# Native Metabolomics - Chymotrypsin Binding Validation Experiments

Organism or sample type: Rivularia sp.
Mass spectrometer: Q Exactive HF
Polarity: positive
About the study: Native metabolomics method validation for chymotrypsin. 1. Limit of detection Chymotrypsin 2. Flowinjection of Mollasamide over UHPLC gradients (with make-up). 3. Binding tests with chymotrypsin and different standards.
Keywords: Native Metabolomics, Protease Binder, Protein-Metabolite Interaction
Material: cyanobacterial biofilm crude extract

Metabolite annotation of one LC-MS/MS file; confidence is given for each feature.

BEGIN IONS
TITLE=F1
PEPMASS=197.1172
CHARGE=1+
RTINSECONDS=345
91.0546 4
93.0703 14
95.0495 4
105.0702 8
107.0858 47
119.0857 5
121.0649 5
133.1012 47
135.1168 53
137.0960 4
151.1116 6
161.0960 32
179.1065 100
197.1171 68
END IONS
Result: [M+H]+, C11H16O3, CC1(C)CC(O)CC2(C)OC(=O)C=C12, Loliolide [level 2].
Peak assignments: 197.1171 C11H17O3+ precursor | 179.1065 C11H15O2+ loss of H2O | 161.0960 C11H13O+ loss of 2 H2O | 151.1116 C10H15O+ loss of CH2O2 | 137.0960 C9H13O+ loss of C2H4O2 | 135.1168 C10H15+ loss of CH2O3 | 133.1012 C10H13+ loss of CH2O2 + H2O | 121.0649 C8H9O+ loss of C3H8O2 | 119.0857 C9H11+ loss of C2H6O3 | 107.0858 C8H11+ loss of C3H6O3 | 105.0702 C8H9+ loss of C3H8O3 | 95.0495 C6H7O+ loss of C5H10O2 | 93.0703 C7H9+ loss of C4H8O3 | 91.0546 C7H7+ loss of C4H10O3

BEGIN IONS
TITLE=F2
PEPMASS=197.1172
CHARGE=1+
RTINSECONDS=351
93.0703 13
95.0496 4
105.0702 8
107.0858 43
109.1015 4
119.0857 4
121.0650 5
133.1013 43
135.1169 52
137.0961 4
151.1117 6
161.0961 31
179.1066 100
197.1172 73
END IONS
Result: [M+H]+, C11H16O3, C12=CC(=O)OC1(C)CC(O)CC2(C)C, Loliolide [level 2]. (Organoheterocyclic compounds / Benzofurans).
Peak assignments: 197.1172 C11H17O3+ precursor | 179.1066 C11H15O2+ loss of H2O | 161.0961 C11H13O+ loss of 2 H2O | 151.1117 C10H15O+ loss of CH2O2 | 137.0961 C9H13O+ loss of C2H4O2 | 135.1169 C10H15+ loss of CH2O3 | 133.1013 C10H13+ loss of CH2O2 + H2O | 121.0650 C8H9O+ loss of C3H8O2 | 119.0857 C9H11+ loss of C2H6O3 | 109.1015 C8H13+ loss of C3H4O3 | 107.0858 C8H11+ loss of C3H6O3 | 105.0702 C8H9+ loss of C3H8O3 | 95.0496 C6H7O+ loss of C5H10O2 | 93.0703 C7H9+ loss of C4H8O3

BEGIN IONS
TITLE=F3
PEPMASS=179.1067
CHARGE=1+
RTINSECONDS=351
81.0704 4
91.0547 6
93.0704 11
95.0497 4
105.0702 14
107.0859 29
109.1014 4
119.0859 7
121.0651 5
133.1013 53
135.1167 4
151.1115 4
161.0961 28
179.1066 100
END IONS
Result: Composition C11H15O2+; not identified further.
Peak assignments: 179.1066 C11H15O2+ precursor | 161.0961 C11H13O+ loss of H2O | 151.1115 C10H15O+ loss of CO | 135.1167 C10H15+ loss of CO2 | 133.1013 C10H13+ loss of CH2O2 | 121.0651 C8H9O+ loss of C3H6O | 119.0859 C9H11+ loss of C2H4O2 | 109.1014 C8H13+ loss of C3H2O2 | 107.0859 C8H11+ loss of C3H4O2 | 105.0702 C8H9+ loss of C3H6O2 | 95.0497 C6H7O+ loss of C5H8O | 93.0704 C7H9+ loss of C4H6O2 | 91.0547 C7H7+ loss of C4H8O2 | 81.0704 C6H9+ loss of C5H6O2

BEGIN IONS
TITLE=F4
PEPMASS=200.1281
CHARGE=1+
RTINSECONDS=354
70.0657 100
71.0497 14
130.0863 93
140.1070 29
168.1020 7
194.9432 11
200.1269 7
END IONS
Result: Composition C10H18NO3+; not identified further. Likely class: Carboxylic acids and derivatives.
Peak assignments: 200.1269 C10H18NO3+ precursor | 168.1020 C9H14NO2+ loss of CH4O | 140.1070 C8H14NO+ loss of C2H4O2 | 130.0863 C6H12NO2+ loss of C4H6O | 71.0497 C4H7O+ loss of C6H11NO2 | 70.0657 C4H8N+ loss of C6H10O3

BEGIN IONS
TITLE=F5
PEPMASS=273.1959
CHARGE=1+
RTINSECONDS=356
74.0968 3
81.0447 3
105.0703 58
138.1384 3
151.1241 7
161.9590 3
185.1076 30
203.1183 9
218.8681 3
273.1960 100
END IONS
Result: Composition C17H25N2O+; not identified further.
Peak assignments: 273.1960 C17H25N2O+ precursor | 203.1183 C12H15N2O+ loss of C5H10 | 185.1076 C12H13N2+ loss of C5H12O | 151.1241 C9H15N2+ loss of C8H10O | 105.0703 C8H9+ loss of C9H16N2O | 81.0447 C4H5N2+ loss of C13H20O | 74.0968 C4H12N+ loss of C13H13NO

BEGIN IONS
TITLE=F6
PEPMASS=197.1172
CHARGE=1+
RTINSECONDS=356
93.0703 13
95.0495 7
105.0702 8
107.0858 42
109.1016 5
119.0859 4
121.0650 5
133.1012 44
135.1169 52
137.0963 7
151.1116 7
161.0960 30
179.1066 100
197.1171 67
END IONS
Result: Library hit: Loliolide; C11H16O3; [M+H]+; C1C(O)CC(C)(C)C2=CC(=O)OC12C. Belongs to Organoheterocyclic compounds > Benzofurans.
Peak assignments: 197.1171 C11H17O3+ precursor | 179.1066 C11H15O2+ loss of H2O | 161.0960 C11H13O+ loss of 2 H2O | 151.1116 C10H15O+ loss of CH2O2 | 137.0963 C9H13O+ loss of C2H4O2 | 135.1169 C10H15+ loss of CH2O3 | 133.1012 C10H13+ loss of CH2O2 + H2O | 121.0650 C8H9O+ loss of C3H8O2 | 119.0859 C9H11+ loss of C2H6O3 | 109.1016 C8H13+ loss of C3H4O3 | 107.0858 C8H11+ loss of C3H6O3 | 105.0702 C8H9+ loss of C3H8O3 | 95.0495 C6H7O+ loss of C5H10O2 | 93.0703 C7H9+ loss of C4H8O3

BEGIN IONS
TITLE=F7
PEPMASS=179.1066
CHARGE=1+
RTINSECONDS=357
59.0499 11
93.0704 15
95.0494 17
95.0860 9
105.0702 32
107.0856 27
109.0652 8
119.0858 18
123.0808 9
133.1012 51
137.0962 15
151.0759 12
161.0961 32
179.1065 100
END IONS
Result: Composition C11H15O2+; not identified further.
Peak assignments: 179.1065 C11H15O2+ precursor | 161.0961 C11H13O+ loss of H2O | 151.0759 C9H11O2+ loss of C2H4 | 137.0962 C9H13O+ loss of C2H2O | 133.1012 C10H13+ loss of CH2O2 | 123.0808 C8H11O+ loss of C3H4O | 119.0858 C9H11+ loss of C2H4O2 | 109.0652 C7H9O+ loss of C4H6O | 107.0856 C8H11+ loss of C3H4O2 | 105.0702 C8H9+ loss of C3H6O2 | 95.0860 C7H11+ loss of C4H4O2 | 95.0494 C6H7O+ loss of C5H8O | 93.0704 C7H9+ loss of C4H6O2 | 59.0499 C3H7O+ loss of C8H8O

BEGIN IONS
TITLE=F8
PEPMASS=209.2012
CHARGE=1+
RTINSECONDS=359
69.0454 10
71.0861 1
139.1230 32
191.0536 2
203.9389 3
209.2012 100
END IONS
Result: C13H25N2+; most likely C13H25N2 as [M]+. No structure assigned.
Peak assignments: 209.2012 C13H25N2+ precursor | 139.1230 C8H15N2+ loss of C5H10 | 71.0861 C5H11+ loss of C8H14N2 | 69.0454 C3H5N2+ loss of C10H20
Possible structures for C13H25N2 [M]+ (probability): 1,3-dipentylimidazol-1-ium, CCCCCn1cc[n+](CCCCC)c1 (0.45) | 1,3-bis(3-methylbutyl)imidazol-1-ium, CC(C)CCn1cc[n+](CCC(C)C)c1 (0.04) | none of these (0.51)

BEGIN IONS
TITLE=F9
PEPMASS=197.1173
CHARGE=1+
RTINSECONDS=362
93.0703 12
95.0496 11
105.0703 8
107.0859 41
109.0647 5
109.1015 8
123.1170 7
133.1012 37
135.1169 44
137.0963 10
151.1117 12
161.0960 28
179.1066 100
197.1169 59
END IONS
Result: Neutral formula C11H16O3 ([M+H]+); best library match Loliolide, SMILES CC1(C)CC(O)CC2(C)OC(=O)C=C12. (Organoheterocyclic compounds > Benzofurans).
Peak assignments: 197.1169 C11H17O3+ precursor | 179.1066 C11H15O2+ loss of H2O | 161.0960 C11H13O+ loss of 2 H2O | 151.1117 C10H15O+ loss of CH2O2 | 137.0963 C9H13O+ loss of C2H4O2 | 135.1169 C10H15+ loss of CH2O3 | 133.1012 C10H13+ loss of CH2O2 + H2O | 123.1170 C9H15+ loss of C2H2O3 | 109.1015 C8H13+ loss of C3H4O3 | 109.0647 C7H9O+ loss of C4H8O2 | 107.0859 C8H11+ loss of C3H6O3 | 105.0703 C8H9+ loss of C3H8O3 | 95.0496 C6H7O+ loss of C5H10O2 | 93.0703 C7H9+ loss of C4H8O3

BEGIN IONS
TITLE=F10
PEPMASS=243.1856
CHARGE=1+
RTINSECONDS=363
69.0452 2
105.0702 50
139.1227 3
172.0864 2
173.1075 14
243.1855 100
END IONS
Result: C16H23N2+; most likely C16H23N2 as [M]+. No structure assigned.
Peak assignments: 243.1855 C16H23N2+ precursor | 173.1075 C11H13N2+ loss of C5H10 | 139.1227 C8H15N2+ loss of C8H8 | 105.0702 C8H9+ loss of C8H14N2
Possible structures for C16H23N2 [M]+ (probability): CCCCCn1cc[n+](CCc2ccccc2)c1 (in silico) (0.16) | none of these (0.84)

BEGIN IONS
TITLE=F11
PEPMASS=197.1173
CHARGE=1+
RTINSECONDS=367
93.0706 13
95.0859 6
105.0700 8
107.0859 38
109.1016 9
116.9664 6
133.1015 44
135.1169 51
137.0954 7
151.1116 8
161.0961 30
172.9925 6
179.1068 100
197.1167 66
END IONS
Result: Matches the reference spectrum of Loliolide. Formula C11H16O3, ion [M+H]+, structure CC1(C)CC(O)CC2(C)OC(=O)C=C12.
Peak assignments: 197.1167 C11H17O3+ precursor | 179.1068 C11H15O2+ loss of H2O | 161.0961 C11H13O+ loss of 2 H2O | 151.1116 C10H15O+ loss of CH2O2 | 135.1169 C10H15+ loss of CH2O3 | 133.1015 C10H13+ loss of CH2O2 + H2O | 109.1016 C8H13+ loss of C3H4O3 | 107.0859 C8H11+ loss of C3H6O3 | 105.0700 C8H9+ loss of C3H8O3 | 95.0859 C7H11+ loss of C4H6O3 | 93.0706 C7H9+ loss of C4H8O3

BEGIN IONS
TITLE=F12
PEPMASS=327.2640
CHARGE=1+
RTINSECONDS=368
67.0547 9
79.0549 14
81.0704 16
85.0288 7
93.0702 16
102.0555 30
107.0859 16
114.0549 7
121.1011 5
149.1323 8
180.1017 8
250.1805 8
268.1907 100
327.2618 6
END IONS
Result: Composition C18H35N2O3+; not identified further.
Peak assignments: 327.2618 C18H35N2O3+ precursor | 268.1907 C15H26NO3+ loss of C3H9N | 250.1805 C15H24NO2+ loss of C3H11NO | 149.1323 C11H17+ loss of C7H18N2O3 | 121.1011 C9H13+ | 114.0549 C5H8NO2+ | 107.0859 C8H11+ | 102.0555 C4H8NO2+ | 93.0702 C7H9+ | 85.0288 C4H5O2+ | 81.0704 C6H9+ | 79.0549 C6H7+ | 67.0547 C5H7+

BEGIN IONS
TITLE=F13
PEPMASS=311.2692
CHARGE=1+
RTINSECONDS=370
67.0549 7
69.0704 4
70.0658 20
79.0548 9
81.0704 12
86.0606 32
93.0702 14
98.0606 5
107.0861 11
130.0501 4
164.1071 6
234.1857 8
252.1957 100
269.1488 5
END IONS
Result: Composition C18H35N2O2+; not identified further.
Peak assignments: 252.1957 C15H26NO2+ loss of C3H9N | 234.1857 C15H24NO+ loss of C3H11NO | 164.1071 C10H14NO+ loss of C8H21NO | 107.0861 C8H11+ | 98.0606 C5H8NO+ | 93.0702 C7H9+ | 86.0606 C4H8NO+ | 81.0704 C6H9+ | 79.0548 C6H7+ | 70.0658 C4H8N+ | 69.0704 C5H9+ | 67.0549 C5H7+

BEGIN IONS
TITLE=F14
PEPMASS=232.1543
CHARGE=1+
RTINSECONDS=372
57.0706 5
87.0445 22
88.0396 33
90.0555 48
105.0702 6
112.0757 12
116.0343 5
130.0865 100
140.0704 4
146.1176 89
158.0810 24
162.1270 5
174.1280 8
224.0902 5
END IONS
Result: Composition C11H22NO4+; not identified further. Likely class: Carboxylic acids and derivatives.
Peak assignments: 158.0810 C7H12NO3+ loss of C4H10O | 146.1176 C7H16NO2+ loss of C4H6O2 | 130.0865 C6H12NO2+ loss of C5H10O2 | 116.0343 C4H6NO3+ loss of C7H16O | 112.0757 C6H10NO+ loss of C5H12O3 | 105.0702 C8H9+ loss of C3H13NO4 | 90.0555 C3H8NO2+ loss of C8H14O2 | 88.0396 C3H6NO2+ loss of C8H16O2 | 87.0445 C4H7O2+ loss of C7H15NO2 | 57.0706 C4H9+ loss of C7H13NO4

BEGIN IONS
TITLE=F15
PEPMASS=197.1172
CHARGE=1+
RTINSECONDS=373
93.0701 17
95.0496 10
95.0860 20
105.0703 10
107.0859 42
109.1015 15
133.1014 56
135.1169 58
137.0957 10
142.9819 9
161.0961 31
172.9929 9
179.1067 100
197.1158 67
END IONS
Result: [M+H]+, C11H16O3, CC1(C)CC(O)CC2(C)OC(=O)C=C12, Loliolide [level 2]. Belongs to Organoheterocyclic compounds / Benzofurans.
Peak assignments: 197.1158 C11H17O3+ precursor | 179.1067 C11H15O2+ loss of H2O | 161.0961 C11H13O+ loss of 2 H2O | 137.0957 C9H13O+ loss of C2H4O2 | 135.1169 C10H15+ loss of CH2O3 | 133.1014 C10H13+ loss of CH2O2 + H2O | 109.1015 C8H13+ loss of C3H4O3 | 107.0859 C8H11+ loss of C3H6O3 | 105.0703 C8H9+ loss of C3H8O3 | 95.0860 C7H11+ loss of C4H6O3 | 95.0496 C6H7O+ loss of C5H10O2 | 93.0701 C7H9+ loss of C4H8O3

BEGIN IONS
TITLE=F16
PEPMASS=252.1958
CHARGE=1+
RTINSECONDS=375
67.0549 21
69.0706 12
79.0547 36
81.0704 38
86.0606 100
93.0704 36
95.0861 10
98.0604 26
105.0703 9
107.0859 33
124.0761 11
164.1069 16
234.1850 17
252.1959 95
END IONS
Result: Composition C15H26NO2+; not identified further.
Peak assignments: 252.1959 C15H26NO2+ precursor | 234.1850 C15H24NO+ loss of H2O | 164.1069 C10H14NO+ loss of C5H12O | 124.0761 C7H10NO+ loss of C8H16O | 107.0859 C8H11+ loss of C7H15NO2 | 105.0703 C8H9+ loss of C7H17NO2 | 98.0604 C5H8NO+ loss of C10H18O | 95.0861 C7H11+ loss of C8H15NO2 | 93.0704 C7H9+ loss of C8H17NO2 | 86.0606 C4H8NO+ loss of C11H18O | 81.0704 C6H9+ loss of C9H17NO2 | 79.0547 C6H7+ loss of C9H19NO2 | 69.0706 C5H9+ loss of C10H17NO2 | 67.0549 C5H7+ loss of C10H19NO2

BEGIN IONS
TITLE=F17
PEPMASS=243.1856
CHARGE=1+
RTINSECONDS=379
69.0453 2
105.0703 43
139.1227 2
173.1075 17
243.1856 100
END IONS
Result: C16H23N2+; most likely C16H23N2 as [M]+. No structure assigned.
Peak assignments: 243.1856 C16H23N2+ precursor | 173.1075 C11H13N2+ loss of C5H10 | 139.1227 C8H15N2+ loss of C8H8 | 105.0703 C8H9+ loss of C8H14N2
Possible structures for C16H23N2 [M]+ (probability): CCCCCn1cc[n+](CCc2ccccc2)c1 (in silico) (0.16) | none of these (0.84)

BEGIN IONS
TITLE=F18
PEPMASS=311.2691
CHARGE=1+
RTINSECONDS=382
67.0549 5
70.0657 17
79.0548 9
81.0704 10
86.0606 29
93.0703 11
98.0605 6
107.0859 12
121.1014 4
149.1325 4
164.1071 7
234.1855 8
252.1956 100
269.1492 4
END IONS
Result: Composition C18H35N2O2+; not identified further.
Peak assignments: 252.1956 C15H26NO2+ loss of C3H9N | 234.1855 C15H24NO+ loss of C3H11NO | 164.1071 C10H14NO+ loss of C8H21NO | 149.1325 C11H17+ loss of C7H18N2O2 | 107.0859 C8H11+ | 98.0605 C5H8NO+ | 93.0703 C7H9+ | 86.0606 C4H8NO+ | 81.0704 C6H9+ | 79.0548 C6H7+ | 70.0657 C4H8N+ | 67.0549 C5H7+

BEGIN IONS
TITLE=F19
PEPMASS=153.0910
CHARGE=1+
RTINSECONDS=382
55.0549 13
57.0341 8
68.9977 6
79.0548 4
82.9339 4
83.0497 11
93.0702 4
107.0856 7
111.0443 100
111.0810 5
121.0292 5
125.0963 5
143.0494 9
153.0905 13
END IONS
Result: Composition C9H13O2+; not identified further.
Peak assignments: 153.0905 C9H13O2+ precursor | 125.0963 C8H13O+ loss of CO | 111.0810 C7H11O+ loss of C2H2O | 111.0443 C6H7O2+ loss of C3H6 | 107.0856 C8H11+ loss of CH2O2 | 93.0702 C7H9+ loss of C2H4O2 | 83.0497 C5H7O+ loss of C4H6O | 79.0548 C6H7+ loss of C3H6O2 | 68.9977 C3HO2+ loss of C6H12 | 57.0341 C3H5O+ loss of C6H8O | 55.0549 C4H7+ loss of C5H6O2

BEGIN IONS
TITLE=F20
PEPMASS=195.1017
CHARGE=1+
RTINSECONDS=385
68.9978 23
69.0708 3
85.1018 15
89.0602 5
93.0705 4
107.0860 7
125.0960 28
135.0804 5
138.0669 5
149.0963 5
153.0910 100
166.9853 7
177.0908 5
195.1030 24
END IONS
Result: Composition C11H15O3+; not identified further.
Peak assignments: 195.1030 C11H15O3+ precursor | 177.0908 C11H13O2+ loss of H2O | 153.0910 C9H13O2+ loss of C2H2O | 149.0963 C10H13O+ loss of CH2O2 | 135.0804 C9H11O+ loss of C2H4O2 | 125.0960 C8H13O+ loss of C3H2O2 | 107.0860 C8H11+ loss of C3H4O3 | 68.9978 C3HO2+ loss of C8H14O
